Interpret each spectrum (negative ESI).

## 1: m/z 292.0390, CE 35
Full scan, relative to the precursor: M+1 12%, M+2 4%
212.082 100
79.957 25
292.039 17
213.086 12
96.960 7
Fragment formulas: 212.082 C12H10N3O-, 96.960 HO4S-. C12H10N3O4S-; most likely C12H11N3O4S as [M-H]-. No structure assigned. Class: Organic sulfuric acids and derivatives. Observed at 8.0 min.
Chance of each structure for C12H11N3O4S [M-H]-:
(2-amino-5-phenyldiazenylphenyl) hydrogen sulfate, Nc1ccc(N=Nc2ccccc2)cc1OS(=O)(=O)O 0.30
[4-[(4-aminophenyl)diazenyl]phenyl] hydrogen sulfate, Nc1ccc(N=Nc2ccc(OS(=O)(=O)O)cc2)cc1 0.09
other 0.61

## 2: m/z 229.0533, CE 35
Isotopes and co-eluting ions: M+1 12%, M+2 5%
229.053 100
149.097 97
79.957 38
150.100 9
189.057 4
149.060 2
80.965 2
C10H13O4S-; most likely C10H14O4S as [M-H]-. No structure assigned. Class: Organic sulfuric acids and derivatives. Observed at 8.0 min.
Chance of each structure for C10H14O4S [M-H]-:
thymol sulfate, Cc1ccc(C(C)C)c(OS(=O)(=O)O)c1 0.10
(2-methyl-5-propan-2-ylphenyl) hydrogen sulfate, Cc1ccc(C(C)C)cc1OS(=O)(=O)O 0.09
other 0.81

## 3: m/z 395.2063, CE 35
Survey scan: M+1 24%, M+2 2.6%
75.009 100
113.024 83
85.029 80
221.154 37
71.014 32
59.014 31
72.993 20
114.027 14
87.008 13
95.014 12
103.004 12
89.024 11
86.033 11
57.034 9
Assigned ions: 113.024 C5H5O3-, 85.029 C4H5O2-, 75.009 C2H3O3-. C21H31O7-; most likely C21H32O7 as [M-H]-. No structure assigned. Observed at 8.0 min.

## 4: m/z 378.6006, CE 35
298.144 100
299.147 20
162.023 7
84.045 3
Not annotated. Observed at 8.0 min.

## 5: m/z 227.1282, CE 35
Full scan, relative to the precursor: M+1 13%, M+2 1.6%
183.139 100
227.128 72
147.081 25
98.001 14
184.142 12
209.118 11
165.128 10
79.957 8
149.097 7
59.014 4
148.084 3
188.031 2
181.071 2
Peaks explained: 209.118 C12H17O3-, 183.139 C11H19O2-, 147.081 C10H11O-. C12H19O4-; most likely C12H20O4 as [M-H]-. No structure assigned. Class: Fatty Acyls. Observed at 8.0 min.

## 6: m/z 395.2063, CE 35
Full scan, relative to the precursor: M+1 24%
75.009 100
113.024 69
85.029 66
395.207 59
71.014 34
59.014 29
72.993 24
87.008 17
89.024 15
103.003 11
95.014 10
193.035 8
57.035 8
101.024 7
Main product ions: 113.024 C5H5O3-, 75.009 C2H3O3-. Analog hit: Androsterone glucuronide | CC12CCC3C(CCC4CC(OC5OC(C(=O)O)C(O)C(O)C5O)CCC43C)C1CCC2=O | [M-H]- | delta -70.0419 | -C4H6O. Likely C21H32O7, observed as [M-H]-. Treat the relationship as a lead only. Observed at 8.0 min.

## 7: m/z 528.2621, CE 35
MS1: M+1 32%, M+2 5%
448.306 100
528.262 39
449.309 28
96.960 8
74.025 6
Assigned ions: 448.306 C26H42NO5-, 96.960 HO4S-, 74.025 C2H4NO2-. C26H42NO8S-; most likely C26H43NO8S as [M-H]-. No structure assigned. Class: Steroids and steroid derivatives. Observed at 8.0 min.
Chance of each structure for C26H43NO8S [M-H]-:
CC(CCC(=O)NCC(=O)O)C1CCC2C3C(O)CC4CC(OS(=O)(=O)O)CCC4(C)C3CCC12C 0.17
other 0.83

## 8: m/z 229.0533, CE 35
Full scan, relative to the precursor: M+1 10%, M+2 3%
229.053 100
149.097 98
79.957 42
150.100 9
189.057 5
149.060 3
C10H13O4S-; most likely C10H14O4S as [M-H]-. No structure assigned. Class: Organic sulfuric acids and derivatives. Observed at 8.0 min.
Chance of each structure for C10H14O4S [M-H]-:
thymol sulfate, Cc1ccc(C(C)C)c(OS(=O)(=O)O)c1 0.10
(2-methyl-5-propan-2-ylphenyl) hydrogen sulfate, Cc1ccc(C(C)C)cc1OS(=O)(=O)O 0.09
other 0.81

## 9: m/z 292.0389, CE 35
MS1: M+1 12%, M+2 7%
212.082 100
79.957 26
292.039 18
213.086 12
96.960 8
Fragment formulas: 212.082 C12H10N3O-, 96.960 HO4S-. C12H10N3O4S-; most likely C12H11N3O4S as [M-H]-. No structure assigned. Class: Organic sulfuric acids and derivatives. Observed at 8.0 min.
Chance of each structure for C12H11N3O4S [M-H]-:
(2-amino-5-phenyldiazenylphenyl) hydrogen sulfate, Nc1ccc(N=Nc2ccccc2)cc1OS(=O)(=O)O 0.30
[4-[(4-aminophenyl)diazenyl]phenyl] hydrogen sulfate, Nc1ccc(N=Nc2ccc(OS(=O)(=O)O)cc2)cc1 0.09
other 0.61

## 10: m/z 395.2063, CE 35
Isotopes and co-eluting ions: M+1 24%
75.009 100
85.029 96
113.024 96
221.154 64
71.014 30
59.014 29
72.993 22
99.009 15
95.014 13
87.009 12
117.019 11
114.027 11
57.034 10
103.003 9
Main product ions: 221.154 C14H21O2-, 113.024 C5H5O3-, 85.029 C4H5O2-, 75.009 C2H3O3-, 71.014 C3H3O2-, 59.014 C2H3O2-. Composition C21H31O7-; not identified further. Observed at 8.0 min.

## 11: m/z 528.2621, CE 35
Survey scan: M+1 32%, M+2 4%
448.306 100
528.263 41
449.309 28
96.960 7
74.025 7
Assigned ions: 448.306 C26H42NO5-, 96.960 HO4S-. C26H42NO8S-; most likely C26H43NO8S as [M-H]-. No structure assigned. Class: Steroids and steroid derivatives. Observed at 8.0 min.
Chance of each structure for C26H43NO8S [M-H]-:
CC(CCC(=O)NCC(=O)O)C1CCC2C3C(O)CC4CC(OS(=O)(=O)O)CCC4(C)C3CCC12C 0.17
other 0.83

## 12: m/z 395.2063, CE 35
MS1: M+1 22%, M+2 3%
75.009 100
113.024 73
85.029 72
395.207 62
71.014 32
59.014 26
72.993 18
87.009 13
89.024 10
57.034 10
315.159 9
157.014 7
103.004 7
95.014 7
Assigned ions: 113.024 C5H5O3-, 85.029 C4H5O2-, 75.009 C2H3O3-, 71.014 C3H3O2-. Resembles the [M-H]- spectrum of Androsterone glucuronide (CC12CCC3C(CCC4CC(OC5OC(C(=O)O)C(O)C(O)C5O)CCC43C)C1CCC2=O, m/z 465.2494); the precursor differs by -C4H6O. Formula C21H32O7, [M-H]-. The scaffold is a hypothesis. Observed at 8.0 min.

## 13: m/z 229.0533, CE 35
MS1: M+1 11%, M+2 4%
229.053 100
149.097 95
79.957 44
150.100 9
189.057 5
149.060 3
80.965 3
C10H13O4S-; most likely C10H14O4S as [M-H]-. No structure assigned. Class: Organic sulfuric acids and derivatives. Observed at 8.0 min.
Chance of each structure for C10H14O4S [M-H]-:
thymol sulfate, Cc1ccc(C(C)C)c(OS(=O)(=O)O)c1 0.10
(2-methyl-5-propan-2-ylphenyl) hydrogen sulfate, Cc1ccc(C(C)C)cc1OS(=O)(=O)O 0.09
other 0.81

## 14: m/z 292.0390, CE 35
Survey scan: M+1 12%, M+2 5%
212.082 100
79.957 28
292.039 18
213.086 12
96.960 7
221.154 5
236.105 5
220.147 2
C12H10N3O4S-; most likely C12H11N3O4S as [M-H]-. No structure assigned. Class: Organic sulfuric acids and derivatives. Observed at 8.0 min.
Chance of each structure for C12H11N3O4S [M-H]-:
(2-amino-5-phenyldiazenylphenyl) hydrogen sulfate, Nc1ccc(N=Nc2ccccc2)cc1OS(=O)(=O)O 0.30
[4-[(4-aminophenyl)diazenyl]phenyl] hydrogen sulfate, Nc1ccc(N=Nc2ccc(OS(=O)(=O)O)cc2)cc1 0.09
other 0.61

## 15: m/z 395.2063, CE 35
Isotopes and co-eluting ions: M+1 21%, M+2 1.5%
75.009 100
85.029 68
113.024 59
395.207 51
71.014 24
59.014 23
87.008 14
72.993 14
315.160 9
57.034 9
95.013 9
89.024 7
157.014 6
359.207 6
Assigned ions: 85.029 C4H5O2-, 75.009 C2H3O3-. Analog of Androsterone glucuronide (CC12CCC3C(CCC4CC(OC5OC(C(=O)O)C(O)C(O)C5O)CCC43C)C1CCC2=O); mass difference -70.0419, -C4H6O. Formula C21H32O7, [M-H]-. The scaffold is a hypothesis. Observed at 8.0 min.

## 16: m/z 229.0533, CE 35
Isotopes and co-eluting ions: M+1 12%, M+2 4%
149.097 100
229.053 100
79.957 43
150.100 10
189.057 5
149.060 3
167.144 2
C10H13O4S-; most likely C10H14O4S as [M-H]-. No structure assigned. Class: Organic sulfuric acids and derivatives. Observed at 8.0 min.
Chance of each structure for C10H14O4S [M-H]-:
thymol sulfate, Cc1ccc(C(C)C)c(OS(=O)(=O)O)c1 0.10
(2-methyl-5-propan-2-ylphenyl) hydrogen sulfate, Cc1ccc(C(C)C)cc1OS(=O)(=O)O 0.09
other 0.81

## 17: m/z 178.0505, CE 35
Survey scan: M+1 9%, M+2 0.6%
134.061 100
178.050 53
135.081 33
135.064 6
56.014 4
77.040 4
Fragment formulas: 134.061 C8H8NO-, 77.040 C6H5-, 56.014 C2H2NO-. C9H8NO3-; most likely C9H9NO3 as [M-H]-. No structure assigned. Class: Benzene and substituted derivatives. Observed at 8.0 min.
Chance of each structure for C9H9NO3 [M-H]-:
Hippuric acid, O=C(O)CNC(=O)c1ccccc1 0.30
(4-carboxybenzoyl)-methanidylazanium, [CH2-][NH2+]C(=O)c1ccc(C(=O)O)cc1 0.04
[CH-]=[NH+]C1=CC2OC2(C=CC(=O)O)C1 0.04
other 0.62

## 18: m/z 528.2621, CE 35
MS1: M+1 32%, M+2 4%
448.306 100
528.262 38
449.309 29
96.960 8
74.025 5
Main product ions: 448.306 C26H42NO5-, 96.960 HO4S-, 74.025 C2H4NO2-. C26H42NO8S-; most likely C26H43NO8S as [M-H]-. No structure assigned. Class: Steroids and steroid derivatives. Observed at 8.0 min.
Chance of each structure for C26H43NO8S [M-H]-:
CC(CCC(=O)NCC(=O)O)C1CCC2C3C(O)CC4CC(OS(=O)(=O)O)CCC4(C)C3CCC12C 0.17
other 0.83

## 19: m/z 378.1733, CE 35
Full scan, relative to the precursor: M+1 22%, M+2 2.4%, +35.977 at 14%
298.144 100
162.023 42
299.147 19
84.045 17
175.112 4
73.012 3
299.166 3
Assigned ions: 298.144 C18H20NO3-, 175.112 C12H15O-, 162.023 C5H8NO3S-, 84.045 C4H6NO-. Formula C20H29NO4S ([M-H]-), rings plus double bonds: 7. No structure assigned. Observed at 8.0 min.

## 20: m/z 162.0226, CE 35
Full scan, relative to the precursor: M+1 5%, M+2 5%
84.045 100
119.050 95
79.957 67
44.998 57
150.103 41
Peaks explained: 84.045 C4H6NO-, 44.998 CHO2-. C5H8NO3S-; most likely C5H9NO3S as [M-H]-. No structure assigned. Class: Carboxylic acids and derivatives. Observed at 8.0 min.
Chance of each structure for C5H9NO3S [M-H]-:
N-acetyl-l-cysteine, CC(=O)NC(CS)C(=O)O 0.46
2-(2-oxoethylamino)-3-sulfanylpropanoic acid, O=CCNC(CS)C(=O)O 0.06
other 0.48

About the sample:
Mass spectrometer: Thermo Orbitrap Exploris 480
Preparation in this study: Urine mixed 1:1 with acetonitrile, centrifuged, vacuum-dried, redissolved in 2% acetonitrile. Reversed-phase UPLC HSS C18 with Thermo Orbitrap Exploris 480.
Run type: pooled QC
Sample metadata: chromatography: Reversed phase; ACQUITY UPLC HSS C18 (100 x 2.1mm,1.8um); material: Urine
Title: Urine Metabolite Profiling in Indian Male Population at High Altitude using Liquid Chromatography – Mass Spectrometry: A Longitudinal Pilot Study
